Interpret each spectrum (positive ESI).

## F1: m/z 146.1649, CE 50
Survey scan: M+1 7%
146.165 83 C7H20N3+ precursor
129.139 91 C7H17N2+ (NH3 lost)
112.112 193
84.081 75
75.092 46 C3H11N2+ (C4H9N lost)
72.081 999 C4H10N+ (C3H10N2 lost)
58.065 77 C3H8N+ (C4H12N2 lost)
Annotation?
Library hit: spermidine; C7H19N3; [M+H]+; C(N)CCNCCCCN. Compound class: Organic nitrogen compounds / Organonitrogen compounds. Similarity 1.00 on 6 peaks. Retention time: 13.7 min.

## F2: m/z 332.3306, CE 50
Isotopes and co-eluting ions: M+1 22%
332.331 572 C23H42N+ precursor
240.268 205 C16H34N+ (C7H8 lost)
91.054 999 C7H7+
58.065 428 C3H8N+
Which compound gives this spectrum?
Benzyl-dimethyl-tetradecylammonium, CCCCCCCCCCCCCC[N+](C)(C)Cc1ccccc1 or a close isomer (C23H42N, [M]+). Likely class: Benzene and substituted derivatives. Retention time: 13.7 min.
Structure candidates for C23H42N [M]+, most likely first: Benzyl-dimethyl-tetradecylammonium, CCCCCCCCCCCCCC[N+](C)(C)Cc1ccccc1: 96%; something else: 4%

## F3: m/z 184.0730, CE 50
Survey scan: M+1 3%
184.073 886 C5H15NO4P+ precursor
125.000 999 C2H6O4P+ (C3H9N lost)
113.108 220
98.984 184 H4O4P+ (C5H11N lost)
86.097 837 C5H12N+ (H3PO4 lost)
72.081 294 C4H10N+ (CH5O4P lost)
60.081 194 C3H10N+ (C2H5O4P lost)
55.004 141
Identity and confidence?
Composition C5H15NO4P+; not identified further. Retention time: 13.7 min.

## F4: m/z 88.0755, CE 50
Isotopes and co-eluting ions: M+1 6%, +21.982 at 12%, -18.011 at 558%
88.076 999 C4H10NO+ precursor
71.049 128 C4H7O+ (NH3 lost)
70.065 537 C4H8N+ (H2O lost)
50.998 106
43.018 228 C2H3O+ (C2H7N lost)
Annotation?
Likely formula C4H9NO ([M+H]+, ion C4H10NO+). Retention time: 13.7 min.
Structure candidates for C4H9NO [M+H]+, most likely first: 3-aminobutan-2-one, CC(=O)C(C)N: 12%; 4-iminobutan-2-ol, CC(O)CC=N: 3%; something else: 85%

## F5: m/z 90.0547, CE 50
90.055 204 C3H8NO2+ precursor
72.081 667
44.049 999 C2H6N+ (CH2O2 lost)
Which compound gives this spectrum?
Likely formula C3H7NO2 ([M+H]+, ion C3H8NO2+). Likely class: Carboxylic acids and derivatives. Retention time: 13.7 min.
Structure candidates for C3H7NO2 [M+H]+, most likely first: Alanine, CC(N)C(=O)O: 25%; Sarcosine, CNCC(=O)O: 13%; something else: 62%

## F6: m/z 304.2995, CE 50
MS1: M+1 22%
304.299 563 C21H38N+ precursor
212.237 261 C14H30N+ (C7H8 lost)
118.838 25
91.054 999 C7H7+
78.101 24
58.065 413 C3H8N+
Best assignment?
Composition C21H38N+; not identified further. Likely class: Benzene and substituted derivatives. Retention time: 13.8 min.

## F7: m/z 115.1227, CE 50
97.076 58
72.081 69 C4H10N+ (C2H5N lost)
70.065 999 C4H8N+ (C2H7N lost)
Which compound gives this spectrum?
Likely formula C6H14N2 ([M+H]+, ion C6H15N2+). Retention time: 13.8 min.

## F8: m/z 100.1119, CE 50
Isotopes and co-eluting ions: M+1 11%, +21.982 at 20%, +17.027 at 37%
100.112 999 C6H14N+ precursor
83.086 201 C6H11+ (NH3 lost)
72.081 103 C4H10N+ (C2H4 lost)
70.035 99
55.054 192 C4H7+ (C2H7N lost)
What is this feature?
Likely formula C6H13N ([M+H]+, ion C6H14N+). Retention time: 13.8 min.
Structure candidates for C6H13N [M+H]+, most likely first: CC1CCCCN1: 16%; Cyclohexylamine, NC1CCCCC1: 13%; Hexamethyleneimine, C1CCCNCC1: 4%; something else: 67%

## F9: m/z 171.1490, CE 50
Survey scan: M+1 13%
171.150 445 C9H19N2O+ precursor
89.071 336 C3H9N2O+ (C6H10 lost)
83.086 459 C6H11+ (C3H8N2O lost)
72.045 809 C3H6NO+ (C6H13N lost)
55.054 279 C4H7+ (C5H12N2O lost)
46.065 999 C2H8N+ (C7H11NO lost)
Identity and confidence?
Best structure, with high confidence: 3-Cyclohexyl-1,1-dimethylurea, CN(C)C(=O)NC1CCCCC1 (C9H18N2O, [M+H]+). Likely class: Organic carbonic acids and derivatives. Retention time: 13.8 min.
Structure candidates for C9H18N2O [M+H]+, most likely first: 3-Cyclohexyl-1,1-dimethylurea, CN(C)C(=O)NC1CCCCC1: 92%; something else: 8%

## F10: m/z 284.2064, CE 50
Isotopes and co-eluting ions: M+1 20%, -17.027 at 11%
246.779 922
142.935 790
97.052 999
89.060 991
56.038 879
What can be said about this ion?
No confident match or formula. Retention time: 13.8 min.

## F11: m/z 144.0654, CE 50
144.066 868 C6H10NO3+ precursor
98.060 589 C5H8NO+ (CH2O2 lost)
72.081 999 C4H10N+ (C2O3 lost)
70.065 393 C4H8N+ (C2H2O3 lost)
What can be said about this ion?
Likely formula C6H9NO3 ([M+H]+, ion C6H10NO3+). Likely class: Carboxylic acids and derivatives. Retention time: 13.8 min.
Structure candidates for C6H9NO3 [M+H]+, most likely first: Trimethadione, CN1C(=O)OC(C)(C)C1=O: 35%; 5,6-dimethylmorpholine-2,3-dione, CC1NC(=O)C(=O)OC1C: 9%; something else: 56%

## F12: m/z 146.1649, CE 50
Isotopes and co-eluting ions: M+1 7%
146.165 89 C7H20N3+ precursor
129.138 84 C7H17N2+ (NH3 lost)
112.112 196
84.081 70
75.092 38 C3H11N2+ (C4H9N lost)
72.081 999 C4H10N+ (C3H10N2 lost)
58.065 89 C3H8N+ (C4H12N2 lost)
Annotation?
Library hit: spermidine; C7H19N3; [M+H]+; NCCCCNCCCN. Compound class: Organonitrogen compounds. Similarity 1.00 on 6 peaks. Retention time: 13.8 min.

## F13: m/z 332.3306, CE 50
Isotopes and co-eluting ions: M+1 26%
332.331 508 C23H42N+ precursor
240.268 226 C16H34N+ (C7H8 lost)
91.054 999 C7H7+
58.065 360 C3H8N+
Which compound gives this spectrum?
Composition C23H42N+; not identified further. Likely class: Benzene and substituted derivatives. Retention time: 13.8 min.

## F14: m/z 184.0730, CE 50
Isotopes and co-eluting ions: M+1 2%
184.074 999 C5H15NO4P+ precursor
167.880 112
125.000 680 C2H6O4P+ (C3H9N lost)
98.984 197 H4O4P+ (C5H11N lost)
86.096 839 C5H12N+ (H3PO4 lost)
72.081 284 C4H10N+ (CH5O4P lost)
60.081 241 C3H10N+ (C2H5O4P lost)
What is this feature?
Composition C5H15NO4P+; not identified further. Retention time: 13.8 min.

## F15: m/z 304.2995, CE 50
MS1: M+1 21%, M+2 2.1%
304.299 778 C21H38N+ precursor
230.846 29
212.236 224 C14H30N+ (C7H8 lost)
91.054 999 C7H7+
58.065 346 C3H8N+
53.012 30
What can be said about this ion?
Benzododecinium, CCCCCCCCCCCC[N+](C)(C)Cc1ccccc1 or a close isomer (C21H38N, [M]+). Likely class: Benzene and substituted derivatives. Retention time: 13.8 min.
Structure candidates for C21H38N [M]+, most likely first: Benzododecinium, CCCCCCCCCCCC[N+](C)(C)Cc1ccccc1: 97%; something else: 3%

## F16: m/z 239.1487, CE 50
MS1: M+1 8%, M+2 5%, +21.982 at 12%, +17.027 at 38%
133.085 326 C6H13O3+ (C4H10O3 lost)
119.128 292
89.060 999 C4H9O2+ (C6H14O4 lost)
Which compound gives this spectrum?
Composition C10H23O6+; not identified further. Retention time: 13.8 min.
Structure candidates for C10H22O6 [M+H]+, most likely first: pentaethylene glycol, OCCOCCOCCOCCOCCO: 48%; something else: 52%

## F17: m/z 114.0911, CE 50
114.092 202 C6H12NO+ precursor
111.040 43
86.071 57
86.060 82 C4H8NO+ (C2H4 lost)
72.081 152 C4H10N+ (C2H2O lost)
68.050 52 C4H6N+ (C2H6O lost)
48.043 39
44.049 999 C2H6N+ (C4H6O lost)
What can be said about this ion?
Composition C6H12NO+; not identified further. Retention time: 13.8 min.

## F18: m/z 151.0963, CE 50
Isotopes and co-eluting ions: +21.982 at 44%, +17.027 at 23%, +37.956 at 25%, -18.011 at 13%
128.019 324
89.059 276 C4H9O2+ (C2H6O2 lost)
86.994 261
45.034 999 C2H5O+ (C4H10O3 lost)
What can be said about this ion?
Likely formula C6H14O4 ([M+H]+, ion C6H15O4+). Retention time: 13.8 min.
Structure candidates for C6H14O4 [M+H]+, most likely first: Triethylene glycol, OCCOCCOCCO: 38%; something else: 62%

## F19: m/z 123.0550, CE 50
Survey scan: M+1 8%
123.055 999 C6H7N2O+ precursor
96.044 43 C5H6NO+ (HCN lost)
80.049 188 C5H6N+ (HNCO lost)
78.034 26 C5H4N+ (CH3NO lost)
76.094 80
58.079 22
Best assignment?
Likely formula C6H6N2O ([M+H]+, ion C6H7N2O+). Retention time: 13.9 min.
Structure candidates for C6H6N2O [M+H]+, most likely first: Nicotinamide, NC(=O)c1cccnc1: 49%; Isonicotinamide, NC(=O)c1ccncc1: 13%; something else: 38%

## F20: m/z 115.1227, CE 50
115.123 45 C6H15N2+ precursor
97.076 69
87.092 39
72.081 540 C4H10N+ (C2H5N lost)
70.065 999 C4H8N+ (C2H7N lost)
55.054 147 C4H7+ (C2H8N2 lost)
44.049 39
Best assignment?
Likely formula C6H14N2 ([M+H]+, ion C6H15N2+). Likely class: Organonitrogen compounds. Retention time: 13.9 min.

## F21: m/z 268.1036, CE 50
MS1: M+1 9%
219.824 93
181.844 92
136.062 999 C5H6N5+ (C5H8O4 lost)
74.913 117
Annotation?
Composition C10H14N5O4+; not identified further. Retention time: 13.9 min.
Structure candidates for C10H13N5O4 [M+H]+, most likely first: 2-(hydroxymethyl)-5-(2-imino-1H-purin-9-yl)oxolane-3,4-diol, N=c1nc2c(c[nH]1)ncn2C1OC(CO)C(O)C1O: 17%; Adenosine, Nc1ncnc2c1ncn2C1OC(CO)C(O)C1O: 6%; 2-(6-aminopurin-9-yl)oxane-3,4,5-triol, Nc1ncnc2c1ncn2C1OCC(O)C(O)C1O: 5%; something else: 72%

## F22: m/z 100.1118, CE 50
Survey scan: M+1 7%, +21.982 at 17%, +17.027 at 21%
100.112 999 C6H14N+ precursor
94.127 81
83.085 127 C6H11+ (NH3 lost)
55.054 222 C4H7+ (C2H7N lost)
What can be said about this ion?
Composition C6H14N+; not identified further. Retention time: 13.9 min.

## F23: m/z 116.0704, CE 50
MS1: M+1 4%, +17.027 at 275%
116.071 320 C5H10NO2+ precursor
98.096 21
72.081 26
70.065 999 C4H8N+ (CH2O2 lost)
Best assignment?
Composition C5H10NO2+; not identified further. Likely class: Carboxylic acids and derivatives. May be an in-source fragment. Retention time: 13.9 min.

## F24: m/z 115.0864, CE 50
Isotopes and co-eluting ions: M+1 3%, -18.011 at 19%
115.087 264 C5H11N2O+ precursor
97.076 63 C5H9N2+ (H2O lost)
87.092 43 C4H11N2+ (CO lost)
72.081 595 C4H10N+ (HNCO lost)
70.065 999 C4H8N+ (CH3NO lost)
55.054 181 C4H7+ (CH4N2O lost)
Best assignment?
Likely formula C5H10N2O ([M+H]+, ion C5H11N2O+). Likely class: Carboxylic acids and derivatives. Retention time: 13.9 min.
Structure candidates, most likely first: 3-aminopiperidin-2-one, NC1CCCNC1=O as [M+H]+: 46%; Ornithine, NCCCC(N)C(=O)O as [M+H-H2O]+: 18%; something else: 36%

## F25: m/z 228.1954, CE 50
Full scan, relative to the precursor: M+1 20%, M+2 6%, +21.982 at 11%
109.101 612 C8H13+ (C5H13NO2 lost)
95.086 999 C7H11+ (C6H15NO2 lost)
83.085 426 C6H11+ (C7H15NO2 lost)
67.054 539 C5H7+ (C8H19NO2 lost)
Best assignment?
Composition C13H26NO2+; not identified further. Retention time: 13.9 min.

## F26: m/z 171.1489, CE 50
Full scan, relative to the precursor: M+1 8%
171.150 489 C9H19N2O+ precursor
89.071 437 C3H9N2O+ (C6H10 lost)
83.086 387 C6H11+ (C3H8N2O lost)
72.044 999 C3H6NO+ (C6H13N lost)
55.054 470 C4H7+ (C5H12N2O lost)
46.065 790 C2H8N+ (C7H11NO lost)
What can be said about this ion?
Best structure, with high confidence: 3-Cyclohexyl-1,1-dimethylurea, CN(C)C(=O)NC1CCCCC1 (C9H18N2O, [M+H]+). Likely class: Organic carbonic acids and derivatives. Retention time: 13.9 min.
Structure candidates for C9H18N2O [M+H]+, most likely first: 3-Cyclohexyl-1,1-dimethylurea, CN(C)C(=O)NC1CCCCC1: 92%; something else: 8%

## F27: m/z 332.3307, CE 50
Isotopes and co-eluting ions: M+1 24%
332.331 781 C23H42N+ precursor
240.269 264 C16H34N+ (C7H8 lost)
91.054 999 C7H7+
58.065 387 C3H8N+
What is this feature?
Benzyl-dimethyl-tetradecylammonium, CCCCCCCCCCCCCC[N+](C)(C)Cc1ccccc1 or a close isomer (C23H42N, [M]+). Likely class: Benzene and substituted derivatives. Retention time: 13.9 min.
Structure candidates for C23H42N [M]+, most likely first: Benzyl-dimethyl-tetradecylammonium, CCCCCCCCCCCCCC[N+](C)(C)Cc1ccccc1: 97%; something else: 3%

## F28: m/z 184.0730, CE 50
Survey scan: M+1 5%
184.073 806 C5H15NO4P+ precursor
125.000 765 C2H6O4P+ (C3H9N lost)
98.984 153 H4O4P+ (C5H11N lost)
86.096 999 C5H12N+ (H3PO4 lost)
72.081 270 C4H10N+ (CH5O4P lost)
64.070 123
60.081 294 C3H10N+ (C2H5O4P lost)
Which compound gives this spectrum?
Composition C5H15NO4P+; not identified further. Retention time: 13.9 min.

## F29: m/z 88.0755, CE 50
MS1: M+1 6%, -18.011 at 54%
88.076 999 C4H10NO+ precursor
70.922 107
70.065 649 C4H8N+ (H2O lost)
55.984 81
43.018 237 C2H3O+ (C2H7N lost)
41.039 93 C3H5+ (CH5NO lost)
What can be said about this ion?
Composition C4H10NO+; not identified further. Retention time: 13.9 min.

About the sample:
Source: Homo sapiens (uninfected)
MS platform: Thermo Orbitrap Exploris 240
Health: uninfected
Time: 8 h
Dose: 41 µM
Material: red blood cells
Run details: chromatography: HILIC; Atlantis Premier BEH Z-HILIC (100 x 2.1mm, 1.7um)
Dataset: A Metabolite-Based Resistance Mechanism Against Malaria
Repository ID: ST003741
